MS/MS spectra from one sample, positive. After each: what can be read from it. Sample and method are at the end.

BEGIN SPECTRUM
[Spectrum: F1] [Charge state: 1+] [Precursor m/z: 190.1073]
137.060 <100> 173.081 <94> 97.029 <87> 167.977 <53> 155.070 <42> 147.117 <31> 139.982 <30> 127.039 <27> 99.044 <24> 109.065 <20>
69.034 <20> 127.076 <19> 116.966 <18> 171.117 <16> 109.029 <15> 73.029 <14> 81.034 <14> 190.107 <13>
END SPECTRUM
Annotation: Ion formula C8H16NO4+; adduct and structure open. Confidence 1.00. Eluted at 1.2 min.
Annotated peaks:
69.034: C4H5O+
73.029: C3H5O2+
81.034: C5H5O+
97.029: C5H5O2+ loss of C3H11NO2
99.044: C5H7O2+ loss of C3H9NO2
109.029: C6H5O2+ loss of C2H11NO2
109.065: C7H9O+ loss of CH7NO3
127.039: C6H7O3+ loss of C2H9NO
127.076: C7H11O2+ loss of CH5NO2
137.060: C8H9O2+ loss of 2 H2O + NH3
155.070: C8H11O3+ loss of H2O + NH3
173.081: C8H13O4+ loss of NH3
190.107: C8H16NO4+ precursor

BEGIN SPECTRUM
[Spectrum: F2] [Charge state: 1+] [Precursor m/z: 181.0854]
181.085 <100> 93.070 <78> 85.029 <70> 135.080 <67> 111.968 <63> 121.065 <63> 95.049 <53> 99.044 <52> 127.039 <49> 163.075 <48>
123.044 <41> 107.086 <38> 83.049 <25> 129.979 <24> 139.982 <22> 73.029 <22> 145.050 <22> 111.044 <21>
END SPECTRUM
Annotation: Precursor ion composition C10H13O3+; no structure assigned. Eluted at 1.2 min.
Annotated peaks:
73.029: C3H5O2+
83.049: C5H7O+ loss of C5H6O2
85.029: C4H5O2+ loss of C6H8O
93.070: C7H9+ loss of C3H4O3
95.049: C6H7O+ loss of C4H6O2
99.044: C5H7O2+ loss of C5H6O
107.086: C8H11+ loss of C2H2O3
111.044: C6H7O2+ loss of C4H6O
121.065: C8H9O+ loss of C2H4O2
123.044: C7H7O2+ loss of C3H6O
127.039: C6H7O3+ loss of C4H6
135.080: C9H11O+ loss of CH2O2
163.075: C10H11O2+ loss of H2O
181.085: C10H13O3+ precursor

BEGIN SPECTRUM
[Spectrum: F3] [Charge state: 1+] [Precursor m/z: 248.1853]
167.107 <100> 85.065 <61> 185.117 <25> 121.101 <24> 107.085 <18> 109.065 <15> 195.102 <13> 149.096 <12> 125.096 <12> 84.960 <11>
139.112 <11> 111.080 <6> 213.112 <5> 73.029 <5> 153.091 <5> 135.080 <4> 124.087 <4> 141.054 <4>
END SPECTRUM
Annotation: Likely formula C12H22O4 ([M+NH4]+, ion C12H26NO4+). Confidence 0.95. Eluted at 1.2 min.
Annotated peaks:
73.029: C3H5O2+
85.065: C5H9O+
107.085: C8H11+
109.065: C7H9O+
111.080: C7H11O+
121.101: C9H13+
125.096: C8H13O+
135.080: C9H11O+
139.112: C9H15O+
149.096: C10H13O+ loss of C2H13NO3
153.091: C9H13O2+ loss of C3H13NO2
167.107: C10H15O2+ loss of C2H11NO2
185.117: C10H17O3+ loss of C2H9NO

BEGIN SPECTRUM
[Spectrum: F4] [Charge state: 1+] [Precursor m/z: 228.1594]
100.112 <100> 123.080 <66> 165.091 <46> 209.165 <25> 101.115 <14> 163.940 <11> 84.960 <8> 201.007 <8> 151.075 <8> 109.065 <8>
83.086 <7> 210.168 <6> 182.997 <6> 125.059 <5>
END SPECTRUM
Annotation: Ion formula C12H22NO3+; adduct and structure open. Confidence 0.99. Eluted at 1.2 min.
Annotated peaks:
83.086: C6H11+
100.112: C6H14N+
109.065: C7H9O+
123.080: C8H11O+
125.059: C7H9O2+
151.075: C9H11O2+ loss of C3H11NO
165.091: C10H13O2+ loss of C2H9NO

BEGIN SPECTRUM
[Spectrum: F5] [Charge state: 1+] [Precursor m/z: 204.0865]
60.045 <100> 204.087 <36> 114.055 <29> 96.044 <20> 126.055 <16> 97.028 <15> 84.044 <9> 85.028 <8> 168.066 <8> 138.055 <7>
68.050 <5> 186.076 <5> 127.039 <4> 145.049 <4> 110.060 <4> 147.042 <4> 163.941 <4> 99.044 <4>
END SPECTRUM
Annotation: Ion formula C8H14NO5+; adduct and structure open. Likely class: Organooxygen compounds. Confidence 1.00. Eluted at 1.3 min.
Annotated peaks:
60.045: C2H6NO+
68.050: C4H6N+
84.044: C4H6NO+
85.028: C4H5O2+
96.044: C5H6NO+
97.028: C5H5O2+
99.044: C5H7O2+
110.060: C6H8NO+ loss of C2H6O4
114.055: C5H8NO2+ loss of C3H6O3
126.055: C6H8NO2+ loss of C2H6O3
127.039: C6H7O3+ loss of C2H7NO2
138.055: C7H8NO2+ loss of CH6O3
145.049: C6H9O4+ loss of C2H5NO
168.066: C8H10NO3+ loss of 2 H2O
186.076: C8H12NO4+ loss of H2O
204.087: C8H14NO5+ precursor

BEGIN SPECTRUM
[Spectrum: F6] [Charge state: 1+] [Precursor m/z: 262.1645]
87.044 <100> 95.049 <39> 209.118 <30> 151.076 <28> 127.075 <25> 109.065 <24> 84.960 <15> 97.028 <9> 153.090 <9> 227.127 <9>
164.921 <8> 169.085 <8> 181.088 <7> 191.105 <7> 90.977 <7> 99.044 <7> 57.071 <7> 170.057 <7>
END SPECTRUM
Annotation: Likely formula C12H20O5 ([M+NH4]+, ion C12H24NO5+). Confidence 0.90. Eluted at 1.3 min.
Annotated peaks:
57.071: C4H9+
87.044: C4H7O2+
95.049: C6H7O+
97.028: C5H5O2+
99.044: C5H7O2+
109.065: C7H9O+
127.075: C7H11O2+
151.076: C9H11O2+
153.090: C9H13O2+
169.085: C9H13O3+ loss of C3H11NO2
209.118: C12H17O3+ loss of 2 H2O + NH3
227.127: C12H19O4+ loss of H2O + NH3

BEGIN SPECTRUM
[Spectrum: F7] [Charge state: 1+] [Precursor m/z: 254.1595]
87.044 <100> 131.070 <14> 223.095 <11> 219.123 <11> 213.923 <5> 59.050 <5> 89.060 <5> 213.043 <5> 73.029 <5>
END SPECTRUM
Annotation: Likely formula C10H20O6 ([M+NH4]+, ion C10H24NO6+). Confidence 0.96. Eluted at 1.3 min.
Annotated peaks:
59.050: C3H7O+
73.029: C3H5O2+
87.044: C4H7O2+
89.060: C4H9O2+
131.070: C6H11O3+
219.123: C10H19O5+ loss of H2O + NH3
Candidates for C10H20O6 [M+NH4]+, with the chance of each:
O=CCOCCOCCOCCOCCO, p=0.07
2-[2-[2-(2-hydroxyethoxy)ethoxy]ethoxy]ethyl acetate, CC(=O)OCCOCCOCCOCCO (in silico), p=0.03
something else, p=0.90

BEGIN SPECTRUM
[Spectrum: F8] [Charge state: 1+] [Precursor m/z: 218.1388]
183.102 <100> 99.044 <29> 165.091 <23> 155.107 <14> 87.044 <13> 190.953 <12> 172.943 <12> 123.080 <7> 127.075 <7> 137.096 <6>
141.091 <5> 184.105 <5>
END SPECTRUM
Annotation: Likely formula C10H16O4 ([M+NH4]+, ion C10H20NO4+). Confidence 0.97. Eluted at 1.3 min.
Annotated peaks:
87.044: C4H7O2+
99.044: C5H7O2+
123.080: C8H11O+ loss of C2H9NO3
127.075: C7H11O2+ loss of C3H9NO2
137.096: C9H13O+ loss of CH7NO3
141.091: C8H13O2+ loss of C2H7NO2
155.107: C9H15O2+ loss of CH5NO2
165.091: C10H13O2+ loss of 2 H2O + NH3
183.102: C10H15O3+ loss of H2O + NH3
Candidates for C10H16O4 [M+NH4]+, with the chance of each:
6,9-dioxo-decanoic acid, CC(=O)CCC(=O)CCCCC(=O)O, p=0.17
something else, p=0.83

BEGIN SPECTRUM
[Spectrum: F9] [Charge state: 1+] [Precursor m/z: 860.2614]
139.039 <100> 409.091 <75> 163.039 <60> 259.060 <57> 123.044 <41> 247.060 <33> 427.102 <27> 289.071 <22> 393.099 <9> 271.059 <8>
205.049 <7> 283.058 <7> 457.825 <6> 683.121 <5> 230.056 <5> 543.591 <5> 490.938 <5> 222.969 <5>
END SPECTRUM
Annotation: Not annotated. Eluted at 1.4 min.

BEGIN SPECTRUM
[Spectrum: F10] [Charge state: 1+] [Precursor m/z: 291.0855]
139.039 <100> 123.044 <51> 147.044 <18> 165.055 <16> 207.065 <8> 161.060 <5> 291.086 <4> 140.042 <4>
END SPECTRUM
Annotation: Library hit: epicatechin; C15H14O6; [M+H]+; Oc1cc(O)c2c(c1)OC(c1ccc(O)c(O)c1)C(O)C2. The spectrum does not separate it from 3`,4,4`,5,7-Pentahydroxyflavan (Oc1cc(O)c2c(c1)OC(c1ccc(O)c(O)c1)CC2O). Compound class: Phenylpropanoids and polyketides > Flavonoids. Eluted at 1.4 min.
Annotated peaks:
123.044: C7H7O2+
139.039: C7H7O3+
147.044: C9H7O2+
161.060: C10H9O2+
165.055: C9H9O3+
207.065: C11H11O4+ loss of C4H4O2
291.086: C15H15O6+ precursor

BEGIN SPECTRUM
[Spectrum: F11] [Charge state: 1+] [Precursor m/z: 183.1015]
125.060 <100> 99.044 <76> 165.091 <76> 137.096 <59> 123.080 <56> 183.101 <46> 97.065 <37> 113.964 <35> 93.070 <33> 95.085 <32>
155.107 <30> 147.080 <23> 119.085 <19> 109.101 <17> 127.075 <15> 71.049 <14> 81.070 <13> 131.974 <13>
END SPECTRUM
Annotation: Ion formula C10H15O3+; adduct and structure open. Confidence 1.00. May be an in-source fragment of F8. Eluted at 1.4 min.
Annotated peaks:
71.049: C4H7O+
81.070: C6H9+
93.070: C7H9+ loss of C3H6O3
95.085: C7H11+ loss of C3H4O3
97.065: C6H9O+ loss of C4H6O2
99.044: C5H7O2+ loss of C5H8O
109.101: C8H13+ loss of C2H2O3
119.085: C9H11+ loss of CH2O2 + H2O
123.080: C8H11O+ loss of C2H4O2
125.060: C7H9O2+ loss of C3H6O
127.075: C7H11O2+ loss of C3H4O
137.096: C9H13O+ loss of CH2O2
147.080: C10H11O+ loss of 2 H2O
155.107: C9H15O2+ loss of CO
165.091: C10H13O2+ loss of H2O
183.101: C10H15O3+ precursor

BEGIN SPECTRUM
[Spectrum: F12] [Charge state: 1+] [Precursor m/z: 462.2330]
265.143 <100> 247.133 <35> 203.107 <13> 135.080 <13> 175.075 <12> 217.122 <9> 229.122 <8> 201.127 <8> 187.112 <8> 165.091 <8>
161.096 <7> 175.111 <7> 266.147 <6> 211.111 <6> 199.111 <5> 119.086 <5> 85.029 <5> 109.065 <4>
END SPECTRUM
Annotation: Likely formula C21H32O10 ([M+NH4]+, ion C21H36NO10+). Likely class: Prenol lipids. Confidence 0.99. Eluted at 1.4 min.
Annotated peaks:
85.029: C4H5O2+
109.065: C7H9O+
119.086: C9H11+
135.080: C9H11O+
161.096: C11H13O+
165.091: C10H13O2+
175.075: C11H11O2+
175.111: C12H15O+
187.112: C13H15O+
199.111: C14H15O+
201.127: C14H17O+
203.107: C13H15O2+
211.111: C15H15O+
217.122: C14H17O2+
229.122: C15H17O2+
247.133: C15H19O3+
265.143: C15H21O4+
Candidates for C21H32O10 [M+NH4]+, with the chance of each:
dihydrophaseic acid 4-O-glucoside, CC(C=CC1(O)C2(C)COC1(C)CC(OC1OC(CO)C(O)C(O)C1O)C2)=CC(=O)O, p=0.28
CC1C2(OC3OC(CO)C(O)C(O)C3O)CC34CC(=O)OC3(CC(O)C4C)C1(C)CO2, p=0.05
something else, p=0.67

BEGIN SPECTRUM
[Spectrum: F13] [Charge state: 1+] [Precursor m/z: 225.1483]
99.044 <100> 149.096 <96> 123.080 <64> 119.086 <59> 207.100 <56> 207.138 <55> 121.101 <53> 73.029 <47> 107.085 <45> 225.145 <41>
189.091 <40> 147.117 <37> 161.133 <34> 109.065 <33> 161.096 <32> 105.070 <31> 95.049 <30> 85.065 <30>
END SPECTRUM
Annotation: Likely formula C13H20O3 ([M+H]+, ion C13H21O3+). Confidence 0.73. Eluted at 1.5 min.
Annotated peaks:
73.029: C3H5O2+
85.065: C5H9O+
95.049: C6H7O+
99.044: C5H7O2+
105.070: C8H9+
107.085: C8H11+
109.065: C7H9O+
119.086: C9H11+
121.101: C9H13+
123.080: C8H11O+
147.117: C11H15+ loss of C2H6O3
149.096: C10H13O+ loss of C3H8O2
161.096: C11H13O+ loss of C2H8O2
161.133: C12H17+ loss of CH2O2 + H2O
207.138: C13H19O2+ loss of H2O

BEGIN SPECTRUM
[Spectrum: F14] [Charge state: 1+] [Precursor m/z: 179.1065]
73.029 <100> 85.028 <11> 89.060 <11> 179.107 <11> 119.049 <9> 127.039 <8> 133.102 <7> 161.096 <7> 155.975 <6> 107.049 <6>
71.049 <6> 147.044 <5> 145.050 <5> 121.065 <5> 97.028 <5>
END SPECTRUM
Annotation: Ion formula C11H15O2+; adduct and structure open. Confidence 1.00. Eluted at 1.5 min.
Annotated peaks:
71.049: C4H7O+
73.029: C3H5O2+
85.028: C4H5O2+ loss of C7H10
97.028: C5H5O2+ loss of C6H10
107.049: C7H7O+ loss of C4H8O
119.049: C8H7O+ loss of C3H8O
121.065: C8H9O+ loss of C3H6O
133.102: C10H13+ loss of CH2O2
161.096: C11H13O+ loss of H2O
179.107: C11H15O2+ precursor

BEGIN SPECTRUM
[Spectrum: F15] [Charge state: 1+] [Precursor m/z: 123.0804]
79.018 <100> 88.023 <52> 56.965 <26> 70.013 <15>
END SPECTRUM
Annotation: Likely formula C8H10O ([M+H]+, ion C8H11O+). Confidence 0.98. Eluted at 1.5 min.
Annotated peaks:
79.018: C5H3O+ loss of C3H8

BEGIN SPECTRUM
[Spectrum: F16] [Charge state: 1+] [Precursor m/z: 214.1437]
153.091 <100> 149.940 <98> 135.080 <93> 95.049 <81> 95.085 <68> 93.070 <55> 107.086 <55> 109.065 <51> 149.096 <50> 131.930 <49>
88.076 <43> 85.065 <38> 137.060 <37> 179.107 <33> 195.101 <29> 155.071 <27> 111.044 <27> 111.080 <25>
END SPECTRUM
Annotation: Ion formula C11H20NO3+; adduct and structure open. Confidence 1.00. Eluted at 1.5 min.
Annotated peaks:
85.065: C5H9O+
93.070: C7H9+
95.049: C6H7O+
95.085: C7H11+
107.086: C8H11+
109.065: C7H9O+
111.044: C6H7O2+
111.080: C7H11O+
135.080: C9H11O+ loss of C2H9NO2
137.060: C8H9O2+ loss of C3H11NO
149.096: C10H13O+ loss of CH7NO2
153.091: C9H13O2+ loss of C2H7NO
155.071: C8H11O3+ loss of C3H9N
179.107: C11H15O2+ loss of H2O + NH3

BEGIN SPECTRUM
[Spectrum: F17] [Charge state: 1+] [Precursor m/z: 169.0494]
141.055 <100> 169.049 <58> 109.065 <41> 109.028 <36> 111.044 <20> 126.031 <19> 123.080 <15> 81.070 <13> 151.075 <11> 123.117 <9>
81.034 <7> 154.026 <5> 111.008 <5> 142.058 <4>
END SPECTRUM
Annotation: Ion formula C8H9O4+; adduct and structure open. Confidence 1.00. Eluted at 1.5 min.
Annotated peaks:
81.034: C5H5O+ loss of C3H4O3
81.070: C6H9+ loss of C2O4
109.028: C6H5O2+ loss of C2H4O2
111.008: C5H3O3+ loss of C3H6O
111.044: C6H7O2+ loss of C2H2O2
126.031: C6H6O3+•
141.055: C7H9O3+ loss of CO
169.049: C8H9O4+ precursor

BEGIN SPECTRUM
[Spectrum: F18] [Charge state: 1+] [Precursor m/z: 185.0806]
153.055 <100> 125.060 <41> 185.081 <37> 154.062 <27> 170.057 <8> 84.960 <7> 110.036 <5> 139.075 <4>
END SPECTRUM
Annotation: Ion formula C9H13O4+; adduct and structure open. Confidence 1.00. Eluted at 1.5 min.
Annotated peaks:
125.060: C7H9O2+ loss of C2H4O2
139.075: C8H11O2+ loss of CH2O2
153.055: C8H9O3+ loss of CH4O
154.062: C8H10O3+•
185.081: C9H13O4+ precursor

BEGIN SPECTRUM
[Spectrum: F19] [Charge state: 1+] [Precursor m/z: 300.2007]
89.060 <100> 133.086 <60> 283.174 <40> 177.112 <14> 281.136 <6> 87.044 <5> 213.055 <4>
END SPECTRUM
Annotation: [M+NH4]+ of C12H26O7: Hexaethylene glycol, OCCOCCOCCOCCOCCOCCO. Likely class: Organooxygen compounds. Confidence 0.93. Eluted at 1.6 min.
Annotated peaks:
87.044: C4H7O2+
89.060: C4H9O2+ (piece *CCOCCO)
133.086: C6H13O3+ (piece *CCOCCOCCO)
283.174: C12H27O7+ loss of NH3
Candidates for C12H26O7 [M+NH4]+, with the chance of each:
Hexaethylene glycol, OCCOCCOCCOCCOCCOCCO, p=0.93
something else, p=0.07

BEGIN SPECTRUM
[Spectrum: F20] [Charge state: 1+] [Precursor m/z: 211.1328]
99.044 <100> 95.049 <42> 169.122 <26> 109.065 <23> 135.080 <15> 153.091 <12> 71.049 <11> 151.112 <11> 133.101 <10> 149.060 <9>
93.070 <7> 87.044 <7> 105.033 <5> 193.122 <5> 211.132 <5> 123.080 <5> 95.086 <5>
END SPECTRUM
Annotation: Ion formula C12H19O3+; adduct and structure open. Confidence 1.00. Eluted at 1.6 min.
Annotated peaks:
71.049: C4H7O+
87.044: C4H7O2+
93.070: C7H9+
95.049: C6H7O+
95.086: C7H11+
99.044: C5H7O2+
105.033: C7H5O+
109.065: C7H9O+
123.080: C8H11O+ loss of C4H8O2
133.101: C10H13+ loss of C2H6O3
135.080: C9H11O+ loss of C3H8O2
149.060: C9H9O2+ loss of C3H10O
151.112: C10H15O+ loss of C2H4O2
153.091: C9H13O2+ loss of C3H6O
169.122: C10H17O2+ loss of C2H2O
193.122: C12H17O2+ loss of H2O
211.132: C12H19O3+ precursor

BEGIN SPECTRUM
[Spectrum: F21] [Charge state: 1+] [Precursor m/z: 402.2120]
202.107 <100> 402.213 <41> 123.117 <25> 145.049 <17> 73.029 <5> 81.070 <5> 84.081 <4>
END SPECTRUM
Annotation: Likely formula C19H31NO8 ([M+H]+, ion C19H32NO8+). Likely class: Carboxylic acids and derivatives. Confidence 0.97. Eluted at 1.6 min.
Annotated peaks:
73.029: C3H5O2+
81.070: C6H9+
84.081: C5H10N+
123.117: C9H15+
145.049: C6H9O4+
202.107: C9H16NO4+
402.213: C19H32NO8+ precursor
Candidates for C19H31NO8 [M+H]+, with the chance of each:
CC1(C)CC(OC(=O)CCC(=O)O)CC(C)(C)N1CCOC(=O)CCC(=O)O (in silico), p=0.22
something else, p=0.78

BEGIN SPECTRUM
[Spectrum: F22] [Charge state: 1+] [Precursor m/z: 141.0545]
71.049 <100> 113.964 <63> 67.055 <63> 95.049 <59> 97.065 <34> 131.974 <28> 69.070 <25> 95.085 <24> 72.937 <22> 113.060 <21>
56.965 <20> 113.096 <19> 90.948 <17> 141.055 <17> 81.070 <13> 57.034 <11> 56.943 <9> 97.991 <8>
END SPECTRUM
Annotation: Ion formula C7H9O3+; adduct and structure open. Confidence 0.96. Eluted at 1.6 min.
Annotated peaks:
57.034: C3H5O+ loss of C4H4O2
67.055: C5H7+ loss of C2H2O3
69.070: C5H9+ loss of C2O3
71.049: C4H7O+ loss of C3H2O2
95.049: C6H7O+ loss of CH2O2
97.065: C6H9O+ loss of CO2
113.060: C6H9O2+ loss of CO
141.055: C7H9O3+ precursor

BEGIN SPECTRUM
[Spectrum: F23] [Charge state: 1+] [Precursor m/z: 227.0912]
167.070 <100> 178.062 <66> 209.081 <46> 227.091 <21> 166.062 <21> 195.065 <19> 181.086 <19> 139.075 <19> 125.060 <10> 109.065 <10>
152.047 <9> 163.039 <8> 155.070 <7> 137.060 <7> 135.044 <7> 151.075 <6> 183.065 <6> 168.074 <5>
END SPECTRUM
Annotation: Ion formula C11H15O5+; adduct and structure open. Confidence 1.00. Eluted at 1.6 min.
Annotated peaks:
109.065: C7H9O+
125.060: C7H9O2+
135.044: C8H7O2+ loss of C3H8O3
137.060: C8H9O2+ loss of C3H6O3
139.075: C8H11O2+ loss of C3H4O3
151.075: C9H11O2+ loss of C2H4O3
155.070: C8H11O3+ loss of C3H4O2
163.039: C9H7O3+ loss of C2H8O2
166.062: C9H10O3+•
167.070: C9H11O3+ loss of C2H4O2
178.062: C10H10O3+•
181.086: C10H13O3+ loss of CH2O2
183.065: C9H11O4+ loss of C2H4O
195.065: C10H11O4+ loss of CH4O
209.081: C11H13O4+ loss of H2O
227.091: C11H15O5+ precursor

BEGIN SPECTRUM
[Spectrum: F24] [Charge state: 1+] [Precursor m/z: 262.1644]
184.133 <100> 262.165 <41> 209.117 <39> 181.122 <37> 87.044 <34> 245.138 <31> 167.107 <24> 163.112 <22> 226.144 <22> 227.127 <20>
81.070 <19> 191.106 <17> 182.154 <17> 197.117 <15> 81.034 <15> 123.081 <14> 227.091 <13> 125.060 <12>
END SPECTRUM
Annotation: Ion formula C12H24NO5+; adduct and structure open. Confidence 0.99. Eluted at 1.6 min.
Annotated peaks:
81.034: C5H5O+
81.070: C6H9+
87.044: C4H7O2+
123.081: C8H11O+
125.060: C7H9O2+
163.112: C11H15O+ loss of CH9NO4
167.107: C10H15O2+ loss of C2H9NO3
181.122: C11H17O2+ loss of CH7NO3
182.154: C11H20NO+ loss of CH4O4
184.133: C10H18NO2+ loss of C2H6O3
191.106: C12H15O2+ loss of H9NO3
197.117: C11H17O3+ loss of CH7NO2
209.117: C12H17O3+ loss of 2 H2O + NH3
226.144: C12H20NO3+ loss of 2 H2O
227.127: C12H19O4+ loss of H2O + NH3
245.138: C12H21O5+ loss of NH3
262.165: C12H24NO5+ precursor

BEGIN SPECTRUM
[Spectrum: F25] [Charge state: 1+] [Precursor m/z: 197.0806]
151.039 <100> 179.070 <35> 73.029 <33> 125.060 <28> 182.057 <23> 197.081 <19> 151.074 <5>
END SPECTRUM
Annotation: Ion formula C10H13O4+; adduct and structure open. Likely class: Organooxygen compounds. Confidence 1.00. Eluted at 1.7 min.
Annotated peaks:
73.029: C3H5O2+
125.060: C7H9O2+ loss of C3H4O2
151.039: C8H7O3+ loss of C2H6O
179.070: C10H11O3+ loss of H2O
182.057: C9H10O4+•
197.081: C10H13O4+ precursor

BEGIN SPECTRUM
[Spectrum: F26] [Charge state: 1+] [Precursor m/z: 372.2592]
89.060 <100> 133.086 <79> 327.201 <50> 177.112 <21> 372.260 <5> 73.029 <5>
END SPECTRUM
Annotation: Likely formula C16H34O8 ([M+NH4]+, ion C16H38NO8+). Likely class: Organooxygen compounds. Confidence 0.95. Eluted at 1.7 min.
Annotated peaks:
73.029: C3H5O2+
89.060: C4H9O2+
133.086: C6H13O3+
177.112: C8H17O4+
327.201: C14H31O8+ loss of C2H7N
372.260: C16H38NO8+ precursor
Candidates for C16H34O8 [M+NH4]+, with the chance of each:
CCOCCOCCOCCOCCOCCOCCOCCO, p=0.20
something else, p=0.80

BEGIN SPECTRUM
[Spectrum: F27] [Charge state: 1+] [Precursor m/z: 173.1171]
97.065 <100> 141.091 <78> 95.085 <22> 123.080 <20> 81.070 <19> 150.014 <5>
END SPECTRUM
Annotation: Likely formula C9H16O3 ([M+H]+, ion C9H17O3+). Confidence 0.96. Eluted at 1.7 min.
Annotated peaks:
81.070: C6H9+ loss of C3H8O3
95.085: C7H11+ loss of C2H6O3
97.065: C6H9O+ loss of C3H8O2
123.080: C8H11O+ loss of CH6O2
141.091: C8H13O2+ loss of CH4O
Candidates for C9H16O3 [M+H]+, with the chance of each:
methyl 3-(oxan-3-yl)propanoate, COC(=O)CCC1CCCOC1, p=0.11
something else, p=0.89

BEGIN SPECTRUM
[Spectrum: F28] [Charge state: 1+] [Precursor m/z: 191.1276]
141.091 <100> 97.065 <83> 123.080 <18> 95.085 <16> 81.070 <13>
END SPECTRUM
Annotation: Likely formula C9H18O4 ([M+H]+, ion C9H19O4+). Confidence 0.95. Eluted at 1.7 min.
Annotated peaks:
81.070: C6H9+
95.085: C7H11+ loss of C2H8O4
97.065: C6H9O+ loss of C3H10O3
123.080: C8H11O+ loss of CH8O3
141.091: C8H13O2+ loss of CH6O2
Candidates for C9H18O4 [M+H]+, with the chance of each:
2-(methoxymethyl)-4,6-dimethyloxane-3,5-diol, COCC1OC(C)C(O)C(C)C1O, p=0.04
methyl (6S)-6,8-dihydroxyoctanoate, COC(=O)CCCCC(O)CCO, p=0.04
2-(methoxymethyl)-5,6-dimethyloxane-3,4-diol, COCC1OC(C)C(C)C(O)C1O, p=0.04
something else, p=0.88

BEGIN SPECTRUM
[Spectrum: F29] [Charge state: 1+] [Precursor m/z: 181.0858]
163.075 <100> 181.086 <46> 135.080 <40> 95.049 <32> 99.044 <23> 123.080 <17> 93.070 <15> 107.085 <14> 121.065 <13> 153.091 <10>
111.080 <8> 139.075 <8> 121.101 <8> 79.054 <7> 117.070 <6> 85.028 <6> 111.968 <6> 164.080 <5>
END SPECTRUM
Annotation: Ion formula C10H13O3+; adduct and structure open. Confidence 1.00. Eluted at 1.7 min.
Annotated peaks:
79.054: C6H7+
85.028: C4H5O2+ loss of C6H8O
93.070: C7H9+ loss of C3H4O3
95.049: C6H7O+ loss of C4H6O2
99.044: C5H7O2+ loss of C5H6O
107.085: C8H11+ loss of C2H2O3
111.080: C7H11O+ loss of C3H2O2
117.070: C9H9+ loss of CH2O2 + H2O
121.065: C8H9O+ loss of C2H4O2
123.080: C8H11O+ loss of C2H2O2
135.080: C9H11O+ loss of CH2O2
139.075: C8H11O2+ loss of C2H2O
153.091: C9H13O2+ loss of CO
163.075: C10H11O2+ loss of H2O
181.086: C10H13O3+ precursor

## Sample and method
Source given for the study: environmental samples
Mass spectrometer: Q Exactive
Preparation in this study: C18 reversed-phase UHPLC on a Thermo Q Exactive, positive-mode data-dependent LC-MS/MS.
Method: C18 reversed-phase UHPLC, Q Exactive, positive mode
Study: EMP 500 Metabolomics
